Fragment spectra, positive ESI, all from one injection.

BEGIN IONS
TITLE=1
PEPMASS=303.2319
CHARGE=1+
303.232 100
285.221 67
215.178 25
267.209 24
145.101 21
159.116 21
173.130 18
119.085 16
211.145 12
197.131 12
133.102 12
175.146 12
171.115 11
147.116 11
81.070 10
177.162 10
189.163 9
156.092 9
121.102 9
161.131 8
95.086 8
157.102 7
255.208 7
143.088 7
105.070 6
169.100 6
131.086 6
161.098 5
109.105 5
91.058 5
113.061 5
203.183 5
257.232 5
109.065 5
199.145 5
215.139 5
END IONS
The ion is C20H31O2+. tR 118 s.
Ranked candidates for C20H30O2 [M+H]+: 0.20 Norethandrolone, CCC1(O)CCC2C3CCC4=CC(=O)CCC4C3CCC21C; 0.80 none of these
Peaks: 81.070: C6H9+; 95.086: C7H11+; 105.070: C8H9+ loss of C12H22O2; 109.065: C7H9O+ loss of C13H22O; 119.085: C9H11+ loss of C11H20O2; 131.086: C10H11+ loss of C10H20O2; 133.102: C10H13+ loss of C10H18O2; 145.101: C11H13+ loss of C9H18O2; 147.116: C11H15+ loss of C9H16O2; 156.092: C12H12+•; 159.116: C12H15+ loss of C8H16O2; 161.131: C12H17+ loss of C8H14O2; 171.115: C13H15+ loss of C7H16O2; 189.163: C14H21+ loss of C6H10O2; 215.178: C16H23+ loss of C4H8O2; 267.209: C20H27+ loss of 2 H2O; 285.221: C20H29O+ loss of H2O; 303.232: precursor

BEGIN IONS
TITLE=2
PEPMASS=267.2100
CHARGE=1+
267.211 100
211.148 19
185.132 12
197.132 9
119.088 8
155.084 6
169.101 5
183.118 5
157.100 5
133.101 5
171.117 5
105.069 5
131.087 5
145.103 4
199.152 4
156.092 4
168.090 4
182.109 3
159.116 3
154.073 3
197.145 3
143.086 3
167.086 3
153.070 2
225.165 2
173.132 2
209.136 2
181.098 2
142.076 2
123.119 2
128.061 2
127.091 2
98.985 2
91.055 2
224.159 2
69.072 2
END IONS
The ion is C20H27+. tR 161 s.
Peaks: 91.055: C7H7+ loss of C13H20; 105.069: C8H9+ loss of C12H18; 133.101: C10H13+ loss of C10H14; 143.086: C11H11+ loss of C9H16; 153.070: C12H9+ loss of C8H18; 155.084: C12H11+ loss of C8H16; 159.116: C12H15+ loss of C8H12; 167.086: C13H11+ loss of C7H16; 169.101: C13H13+ loss of C7H14; 171.117: C13H15+ loss of C7H12; 173.132: C13H17+ loss of C7H10; 182.109: C14H14+•; 183.118: C14H15+ loss of C6H12; 185.132: C14H17+ loss of C6H10; 197.132: C15H17+ loss of C5H10; 211.148: C16H19+ loss of C4H8; 225.165: C17H21+ loss of C3H6; 267.211: precursor

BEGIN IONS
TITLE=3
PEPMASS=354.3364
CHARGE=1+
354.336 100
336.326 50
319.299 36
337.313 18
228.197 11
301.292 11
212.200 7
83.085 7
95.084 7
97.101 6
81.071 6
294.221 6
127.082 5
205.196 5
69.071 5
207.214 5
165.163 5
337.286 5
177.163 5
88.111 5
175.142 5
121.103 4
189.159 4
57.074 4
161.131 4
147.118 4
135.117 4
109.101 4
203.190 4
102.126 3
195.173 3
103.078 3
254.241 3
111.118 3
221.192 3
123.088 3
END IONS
The ion is C22H44NO2+. tR 158 s.
Peaks: 83.085: C6H11+; 88.111: C5H14N+; 95.084: C7H11+; 97.101: C7H13+; 109.101: C8H13+; 135.117: C10H15+; 147.118: C11H15+; 161.131: C12H17+ loss of C10H27NO2; 165.163: C12H21+ loss of C10H23NO2; 177.163: C13H21+ loss of C9H23NO2; 195.173: C13H23O+ loss of C9H21NO; 212.200: C13H26NO+ loss of C9H18O; 228.197: C13H26NO2+ loss of C9H18; 319.299: C22H39O+ loss of H2O + NH3; 336.326: C22H42NO+ loss of H2O; 354.336: precursor

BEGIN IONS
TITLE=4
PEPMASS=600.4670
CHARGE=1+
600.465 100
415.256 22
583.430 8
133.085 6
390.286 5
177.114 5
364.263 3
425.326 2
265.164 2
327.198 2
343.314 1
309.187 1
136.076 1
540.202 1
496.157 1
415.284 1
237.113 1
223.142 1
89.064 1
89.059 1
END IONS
The ion is C30H66NO10+. Likely class: Organooxygen compounds. tR 138 s.
Peaks: 133.085: C6H13O3+; 177.114: C11H15NO+•; 265.164: C12H25O6+; 415.256: C18H39O10+ loss of C12H27N; 600.465: precursor

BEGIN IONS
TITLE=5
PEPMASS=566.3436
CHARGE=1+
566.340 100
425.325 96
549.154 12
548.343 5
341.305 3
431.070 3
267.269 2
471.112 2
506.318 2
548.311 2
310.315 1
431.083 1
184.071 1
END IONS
The ion is C27H53NO9P+. Likely class: Glycerophospholipids. tR 141 s.
Peaks: 425.325: C25H45O5+ loss of C2H8NO4P; 566.340: precursor

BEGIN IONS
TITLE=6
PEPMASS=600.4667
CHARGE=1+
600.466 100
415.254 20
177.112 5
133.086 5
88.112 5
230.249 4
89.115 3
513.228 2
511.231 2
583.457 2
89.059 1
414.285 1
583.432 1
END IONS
The ion is C30H66NO10+. Likely class: Organooxygen compounds. tR 58 s.
Peaks: 89.059: C4H9O2+; 133.086: C6H13O3+; 177.112: C8H17O4+; 230.249: C14H32NO+; 415.254: C18H39O10+ loss of C12H27N; 600.466: precursor

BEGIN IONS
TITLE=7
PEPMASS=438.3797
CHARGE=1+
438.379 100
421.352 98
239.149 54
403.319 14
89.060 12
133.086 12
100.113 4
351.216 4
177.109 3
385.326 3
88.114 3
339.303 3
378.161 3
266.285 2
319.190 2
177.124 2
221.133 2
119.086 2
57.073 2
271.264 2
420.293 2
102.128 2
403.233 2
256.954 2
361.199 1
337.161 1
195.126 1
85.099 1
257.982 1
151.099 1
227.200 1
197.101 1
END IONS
Likely formula C23H48O6 ([M+NH4]+, ion C23H52NO6+). Likely class: Organooxygen compounds. tR 107 s.
Ranked candidates for C23H48O6 [M+NH4]+: 0.20 2-[2-[2-[2-(2-tridecoxyethoxy)ethoxy]ethoxy]ethoxy]ethanol, CCCCCCCCCCCCCOCCOCCOCCOCCOCCO; 0.08 CCCCCCCCCCCC(C)OCCOCCOCCOCCOCCO (in silico); 0.03 CC(C)CC(C)CCCC(C)CCOCCOCCOCCOCCOCCO; 0.69 none of these
Peaks: 239.149: C10H23O6+ loss of C13H29N; 421.352: C23H49O6+ loss of NH3; 438.379: precursor

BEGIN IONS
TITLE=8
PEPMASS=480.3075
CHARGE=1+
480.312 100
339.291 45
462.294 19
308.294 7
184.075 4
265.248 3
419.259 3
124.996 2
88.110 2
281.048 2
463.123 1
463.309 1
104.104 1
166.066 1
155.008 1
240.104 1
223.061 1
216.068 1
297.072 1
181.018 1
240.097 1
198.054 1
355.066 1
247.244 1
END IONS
Level 4: C23H47NO7P+. tR 111 s.
Peaks: 184.075: C12H10NO+; 308.294: C20H38NO+ loss of C3H9O6P; 339.291: C21H39O3+ loss of C2H8NO4P; 419.259: C21H40O6P+ loss of C2H7NO; 480.312: precursor

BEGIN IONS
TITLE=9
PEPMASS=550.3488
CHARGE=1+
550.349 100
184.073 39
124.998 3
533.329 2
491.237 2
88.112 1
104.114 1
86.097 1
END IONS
The ion is C27H53NO8P+. Likely class: Glycerophospholipids. tR 112 s.
Ranked candidates for C27H53NO8P [M+H]+: 0.07 CCCCCCCCC=CCCCCCCCC(=O)OC(COC=O)COP(=O)(O)OCC[N+](C)(C)C; 0.06 CCCCCCCCC=CCCCCCCCC(=O)OCC(COP(=O)(O)OCC[N+](C)(C)C)OC=O; 0.87 none of these
Peaks: 184.073: C5H15NO4P+; 550.349: precursor

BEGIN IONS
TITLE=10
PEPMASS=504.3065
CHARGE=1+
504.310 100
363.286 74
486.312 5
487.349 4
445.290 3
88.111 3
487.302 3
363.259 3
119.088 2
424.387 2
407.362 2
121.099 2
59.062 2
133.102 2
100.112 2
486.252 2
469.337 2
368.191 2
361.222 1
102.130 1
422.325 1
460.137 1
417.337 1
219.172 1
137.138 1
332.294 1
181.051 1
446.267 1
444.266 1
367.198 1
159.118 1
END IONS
[M+H]+ of LPE 20:3, C25H46NO7P (rule-based lipid annotation). tR 93 s.
Peaks: 88.111: C5H14N+; 504.310: precursor

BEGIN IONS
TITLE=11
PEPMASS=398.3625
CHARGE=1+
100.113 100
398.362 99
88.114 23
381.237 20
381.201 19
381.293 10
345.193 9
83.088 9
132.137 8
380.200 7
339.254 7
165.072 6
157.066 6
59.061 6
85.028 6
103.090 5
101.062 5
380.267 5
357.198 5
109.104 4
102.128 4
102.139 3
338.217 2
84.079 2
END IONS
The ion is C24H48NO3+. tR 60 s.
Peaks: 85.028: C4H5O2+; 100.113: C6H14N+; 398.362: precursor

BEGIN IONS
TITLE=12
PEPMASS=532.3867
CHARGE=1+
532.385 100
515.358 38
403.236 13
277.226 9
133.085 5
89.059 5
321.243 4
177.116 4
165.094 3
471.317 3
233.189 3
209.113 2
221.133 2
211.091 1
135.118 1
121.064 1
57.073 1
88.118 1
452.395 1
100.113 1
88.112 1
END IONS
The ion is C28H54NO8+. Likely class: Benzene and substituted derivatives. tR 63 s.
Peaks: 233.189: C16H25O+; 515.358: C28H51O8+ loss of NH3; 532.385: precursor

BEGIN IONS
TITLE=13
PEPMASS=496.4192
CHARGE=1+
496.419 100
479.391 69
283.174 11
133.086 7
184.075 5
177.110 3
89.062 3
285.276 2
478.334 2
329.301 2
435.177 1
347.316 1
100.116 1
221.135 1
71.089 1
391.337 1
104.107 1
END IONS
Likely formula C26H54O7 ([M+NH4]+, ion C26H58NO7+). Likely class: Organooxygen compounds. tR 155 s.
Ranked candidates for C26H54O7 [M+NH4]+: 0.30 3,6,9,12,15,18-Hexaoxadotriacontan-1-ol, CCCCCCCCCCCCCCOCCOCCOCCOCCOCCOCCO; 0.07 CCCCCCCCCCCCC(C)OCCOCCOCCOCCOCCOCCO (in silico); 0.63 none of these
Peaks: 283.174: C12H27O7+; 479.391: C26H55O7+ loss of NH3; 496.419: precursor

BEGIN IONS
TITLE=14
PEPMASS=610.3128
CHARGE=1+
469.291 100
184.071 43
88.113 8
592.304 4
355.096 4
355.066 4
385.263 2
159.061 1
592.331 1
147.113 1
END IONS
Best formula C31H40FN7O5 as [M+H]+; not identified further. tR 73 s.
Peaks: 88.113: C5H14N+; 184.071: C7H10N3O3+; 592.304: C31H39FN7O4+ loss of H2O

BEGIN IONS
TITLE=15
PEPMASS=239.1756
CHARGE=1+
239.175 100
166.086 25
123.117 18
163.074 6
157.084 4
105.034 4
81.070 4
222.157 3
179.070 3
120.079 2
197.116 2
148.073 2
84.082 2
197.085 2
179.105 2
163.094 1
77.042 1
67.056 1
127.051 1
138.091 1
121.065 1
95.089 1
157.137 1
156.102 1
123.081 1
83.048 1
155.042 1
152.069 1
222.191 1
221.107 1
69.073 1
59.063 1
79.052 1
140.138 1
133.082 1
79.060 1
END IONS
The ion is C13H23N2O2+. tR 24 s.
Ranked candidates: 0.30 1-(2,2,6,6-tetramethylpiperidin-4-yl)pyrrolidine-2,5-dione, CC1(C)CC(N2C(=O)CCC2=O)CC(C)(C)N1 as [M+H]+; 0.09 1-(2,2,6,6-tetramethylpiperidin-4-yl)pyrrolidine-2,4-dione, CC1(C)CC(N2CC(=O)CC2=O)CC(C)(C)N1 as [M+H]+; 0.08 3-(2,2,6,6-tetramethylpiperidin-4-yl)pyrrolidine-2,5-dione, CC1(C)CC(C2CC(=O)NC2=O)CC(C)(C)N1 as [M+H]+; 0.04 CC1(C)CC(NC(=O)CCC(=O)O)CC(C)(C)N1 as [M+H-H2O]+; 0.49 none of these
Peaks: 81.070: C6H9+ loss of C7H14N2O2; 84.082: C5H10N+ loss of C8H13NO2; 105.034: C7H5O+ loss of C6H18N2O; 123.117: C9H15+ loss of C4H8N2O2; 127.051: C5H7N2O2+ loss of C8H16; 138.091: C8H12NO+ loss of C5H11NO; 166.086: C9H12NO2+ loss of C4H11N; 239.175: precursor

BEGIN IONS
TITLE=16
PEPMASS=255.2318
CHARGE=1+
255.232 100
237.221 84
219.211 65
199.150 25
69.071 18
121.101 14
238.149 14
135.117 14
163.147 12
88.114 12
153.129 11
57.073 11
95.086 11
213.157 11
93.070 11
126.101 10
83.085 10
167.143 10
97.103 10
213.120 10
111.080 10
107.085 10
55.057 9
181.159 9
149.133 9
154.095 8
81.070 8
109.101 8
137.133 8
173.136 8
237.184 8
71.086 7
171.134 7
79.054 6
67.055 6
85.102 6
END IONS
The ion is C16H31O2+. tR 124 s.
Peaks: 67.055: C5H7+ loss of C11H24O2; 71.086: C5H11+ loss of C11H20O2; 79.054: C6H7+ loss of C10H24O2; 81.070: C6H9+ loss of C10H22O2; 83.085: C6H11+ loss of C10H20O2; 85.102: C6H13+ loss of C10H18O2; 93.070: C7H9+ loss of C9H22O2; 95.086: C7H11+ loss of C9H20O2; 107.085: C8H11+ loss of C8H20O2; 109.101: C8H13+ loss of C8H18O2; 111.080: C7H11O+ loss of C9H20O; 121.101: C9H13+ loss of C7H18O2; 135.117: C10H15+ loss of C6H16O2; 137.133: C10H17+ loss of C6H14O2; 167.143: C11H19O+ loss of C5H12O; 181.159: C12H21O+ loss of C4H10O; 219.211: C16H27+ loss of 2 H2O; 237.221: C16H29O+ loss of H2O; 255.232: precursor

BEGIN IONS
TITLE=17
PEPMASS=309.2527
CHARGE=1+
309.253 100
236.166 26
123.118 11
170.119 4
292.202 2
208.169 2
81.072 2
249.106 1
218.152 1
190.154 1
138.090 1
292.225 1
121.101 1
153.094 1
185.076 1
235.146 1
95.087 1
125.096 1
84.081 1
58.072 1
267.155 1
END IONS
Likely formula C18H32N2O2 ([M+H]+, ion C18H33N2O2+). tR 29 s.
Peaks: 123.118: C9H15+ loss of C9H18N2O2; 208.169: C13H22NO+ loss of C5H11NO; 236.166: C14H22NO2+ loss of C4H11N; 309.253: precursor

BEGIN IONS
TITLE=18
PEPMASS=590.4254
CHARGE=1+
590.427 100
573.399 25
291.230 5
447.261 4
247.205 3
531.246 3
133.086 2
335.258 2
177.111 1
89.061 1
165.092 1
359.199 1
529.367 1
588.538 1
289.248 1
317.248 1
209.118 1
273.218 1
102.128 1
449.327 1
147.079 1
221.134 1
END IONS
Likely formula C31H56O9 ([M+NH4]+, ion C31H60NO9+). Likely class: Phenol ethers. tR 81 s.
Ranked candidates for C31H56O9 [M+NH4]+: 0.43 CCCCCCCCCc1ccc(OCCOCCOCCOCCOCCOCCOCCOCCO)cc1; 0.11 CCCCCCC(C)(C)c1ccc(OCCOCCOCCOCCOCCOCCOCCOCCO)cc1; 0.04 CCCCC(CCCC)c1ccc(OCCOCCOCCOCCOCCOCCOCCOCCO)cc1; 0.04 CCC(C)CCC(CC)c1ccc(OCCOCCOCCOCCOCCOCCOCCOCCO)cc1; 0.38 none of these
Peaks: 247.205: C17H27O+; 291.230: C19H31O2+; 447.261: C22H39O9+ loss of C9H21N; 573.399: C31H57O9+ loss of NH3; 590.427: precursor

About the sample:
Organism or sample type: Mus musculus
Sample metadata: material: retina; genotype: db/db; health: diabetic; enos background: +/+
Title: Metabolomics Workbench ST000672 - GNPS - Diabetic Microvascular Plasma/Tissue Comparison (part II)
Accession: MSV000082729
